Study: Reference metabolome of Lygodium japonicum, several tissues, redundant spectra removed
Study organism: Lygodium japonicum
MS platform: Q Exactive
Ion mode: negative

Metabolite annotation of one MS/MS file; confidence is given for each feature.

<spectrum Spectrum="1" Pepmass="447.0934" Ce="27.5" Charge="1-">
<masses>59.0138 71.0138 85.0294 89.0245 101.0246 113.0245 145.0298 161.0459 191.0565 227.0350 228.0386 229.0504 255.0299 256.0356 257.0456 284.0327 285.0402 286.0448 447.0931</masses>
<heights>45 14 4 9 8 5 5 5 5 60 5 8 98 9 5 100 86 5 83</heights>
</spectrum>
Tentative: Kaempferol-3-O-glucoside (C21H20O11, [M-H]-), C1(O)C(CO)OC(Oc2c(-c3ccc(O)cc3)oc3cc(O)cc(O)c3c2=O)C(O)C1O, or a close isomer. Class: Phenylpropanoids and polyketides > Flavonoids.
Peak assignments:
  227.0350 C13H7O4-
  229.0504 C13H9O4-
  257.0456 C14H9O5- (loss of C7H10O6)
  284.0327 C15H8O6-•
  285.0402 C15H9O6- (loss of C6H10O5)
  447.0931 precursor

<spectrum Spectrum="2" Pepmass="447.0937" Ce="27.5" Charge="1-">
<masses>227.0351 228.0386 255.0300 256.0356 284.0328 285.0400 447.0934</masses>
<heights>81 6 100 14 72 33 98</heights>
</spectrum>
Kaempferol-3-O-glucoside, C21H20O11, [M-H]-, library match (level 2). SMILES O=c1c(OC2OC(CO)C(O)C(O)C2O)c(-c2ccc(O)cc2)oc2cc(O)cc(O)c12 A positional isomer or stereoisomer could give the same spectrum. Class: Phenylpropanoids and polyketides > Flavonoids.
Peak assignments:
  227.0351 C13H7O4-
  284.0328 C15H8O6-•
  447.0934 precursor

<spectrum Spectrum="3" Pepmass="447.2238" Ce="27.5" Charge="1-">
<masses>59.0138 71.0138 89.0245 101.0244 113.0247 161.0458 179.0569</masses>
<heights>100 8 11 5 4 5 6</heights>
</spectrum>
The ion is C21H35O10-. Likely class: Prenol lipids.
Peak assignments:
  59.0138 C2H3O2-
  71.0138 C3H3O2-
  89.0245 C3H5O3-
  101.0244 C4H5O3-
  113.0247 C5H5O3-
  161.0458 C6H9O5-
  179.0569 C6H11O6-

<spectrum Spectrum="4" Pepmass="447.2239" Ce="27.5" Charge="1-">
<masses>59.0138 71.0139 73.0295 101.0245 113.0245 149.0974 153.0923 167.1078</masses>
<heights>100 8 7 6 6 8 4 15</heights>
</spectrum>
The ion is C21H35O10-. Likely class: Prenol lipids.
Peak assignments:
  59.0138 C2H3O2-
  71.0139 C3H3O2-
  73.0295 C3H5O2-
  101.0245 C4H5O3-
  113.0245 C5H5O3-
  149.0974 C10H13O-
  153.0923 C9H13O2-
  167.1078 C10H15O2-

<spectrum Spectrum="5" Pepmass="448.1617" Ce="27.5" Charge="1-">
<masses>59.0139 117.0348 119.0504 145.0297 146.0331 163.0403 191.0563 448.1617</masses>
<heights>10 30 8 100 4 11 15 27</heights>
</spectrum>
Ion C22H26NO9-; neutral C22H27NO9, RDBE 10; structure open.
Peak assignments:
  59.0139 C2H3O2-
  117.0348 C8H5O-
  119.0504 C8H7O-
  145.0297 C9H5O2-
  163.0403 C9H7O3-
  191.0563 C7H11O6-
  448.1617 precursor

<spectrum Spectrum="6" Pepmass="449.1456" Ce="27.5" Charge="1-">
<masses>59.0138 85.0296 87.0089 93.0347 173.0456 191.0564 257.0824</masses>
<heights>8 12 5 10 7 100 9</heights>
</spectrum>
Likely formula C22H26O10 ([M-H]-, ion C22H25O10-).
Peak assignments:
  59.0138 C2H3O2-
  85.0296 C4H5O2-
  87.0089 C3H3O3-
  93.0347 C6H5O-
  173.0456 C7H9O5-
  191.0564 C7H11O6-
  257.0824 C15H13O4- (loss of C7H12O6)

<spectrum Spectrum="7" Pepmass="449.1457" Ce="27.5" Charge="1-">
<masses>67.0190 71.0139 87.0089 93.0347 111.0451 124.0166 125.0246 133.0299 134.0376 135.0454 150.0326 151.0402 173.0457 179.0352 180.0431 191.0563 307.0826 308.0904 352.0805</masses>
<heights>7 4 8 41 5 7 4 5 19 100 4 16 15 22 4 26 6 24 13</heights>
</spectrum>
Likely formula C22H26O10 ([M-H]-, ion C22H25O10-). Likely class: Organooxygen compounds.
Peak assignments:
  67.0190 C4H3O-
  71.0139 C3H3O2-
  87.0089 C3H3O3-
  93.0347 C6H5O-
  111.0451 C6H7O2-
  125.0246 C6H5O3-
  133.0299 C8H5O2-
  134.0376 C8H6O2-•
  135.0454 C8H7O2-
  151.0402 C8H7O3-
  173.0457 C7H9O5-
  179.0352 C9H7O4-
  191.0563 C7H11O6-
  307.0826 C15H15O7- (loss of C7H10O3)
  308.0904 C15H16O7-•
  352.0805 C16H16O9-•

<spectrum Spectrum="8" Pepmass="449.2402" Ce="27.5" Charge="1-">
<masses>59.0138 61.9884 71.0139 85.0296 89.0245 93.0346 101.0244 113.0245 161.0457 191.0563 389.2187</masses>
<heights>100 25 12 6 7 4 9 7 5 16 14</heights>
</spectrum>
The ion is C21H37O10-.
Peak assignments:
  59.0138 C2H3O2-
  71.0139 C3H3O2-
  85.0296 C4H5O2-
  89.0245 C3H5O3-
  93.0346 C6H5O-
  101.0244 C4H5O3-
  113.0245 C5H5O3-
  161.0457 C6H9O5-
  191.0563 C7H11O6-
  389.2187 C19H33O8- (loss of C2H4O2)

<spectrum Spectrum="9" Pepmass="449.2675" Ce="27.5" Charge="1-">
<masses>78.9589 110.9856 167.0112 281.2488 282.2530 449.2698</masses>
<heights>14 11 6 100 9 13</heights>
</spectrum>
Likely formula C22H43O7P ([M-H]-, ion C22H42O7P-). Likely class: Glycerophospholipids.
Peak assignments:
  78.9589 O3P-
  110.9856 CH4O4P-
  167.0112 C4H8O5P-
  281.2488 C18H33O2- (loss of C4H9O5P)
  449.2698 precursor
Candidates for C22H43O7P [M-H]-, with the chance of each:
  CCCCCCCCC=CCCCCCCCC(=O)OCC(O)COP(=O)(O)OC: 47%
  CCCCCCCCC=CCCCCCCCC(=O)OC(CO)COP(=O)(O)OC: 17%
  (2-methoxy-3-phosphonooxypropyl) (Z)-octadec-9-enoate, CCCCCCCCC=CCCCCCCCC(=O)OCC(COP(=O)(O)O)OC: 4%
  other: 32%

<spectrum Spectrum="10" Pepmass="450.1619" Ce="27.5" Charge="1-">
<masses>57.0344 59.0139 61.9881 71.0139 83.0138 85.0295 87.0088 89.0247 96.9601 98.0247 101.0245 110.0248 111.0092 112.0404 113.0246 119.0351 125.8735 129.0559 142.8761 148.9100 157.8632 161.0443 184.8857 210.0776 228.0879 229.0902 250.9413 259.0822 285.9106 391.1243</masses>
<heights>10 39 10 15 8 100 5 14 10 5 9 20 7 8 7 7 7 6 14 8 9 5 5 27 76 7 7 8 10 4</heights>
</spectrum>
Best ion formula, uncertain: C18H28NO12-.
Peak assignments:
  57.0344 C3H5O-
  59.0139 C2H3O2-
  71.0139 C3H3O2-
  83.0138 C4H3O2-
  85.0295 C4H5O2-
  87.0088 C3H3O3-
  89.0247 C3H5O3-
  98.0247 C4H4NO2-
  101.0245 C4H5O3-
  110.0248 C5H4NO2-
  111.0092 C5H3O3-
  112.0404 C5H6NO2-
  113.0246 C5H5O3-
  119.0351 C4H7O4-
  129.0559 C6H9O3-
  210.0776 C10H12NO4-
  228.0879 C10H14NO5-
  259.0822 C11H15O7- (loss of C7H13NO5)
  391.1243 C16H23O11- (loss of C2H5NO)

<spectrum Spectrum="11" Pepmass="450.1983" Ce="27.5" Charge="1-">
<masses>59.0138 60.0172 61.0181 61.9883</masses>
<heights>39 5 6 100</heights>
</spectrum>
The ion is best explained as C19H32NO11-.
Peak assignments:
  59.0138 C2H3O2-

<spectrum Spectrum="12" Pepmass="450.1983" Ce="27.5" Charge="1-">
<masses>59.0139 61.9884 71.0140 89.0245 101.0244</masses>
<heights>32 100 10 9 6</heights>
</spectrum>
The ion is best explained as C19H32NO11-.
Peak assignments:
  59.0139 C2H3O2-
  71.0140 C3H3O2-
  89.0245 C3H5O3-
  101.0244 C4H5O3-
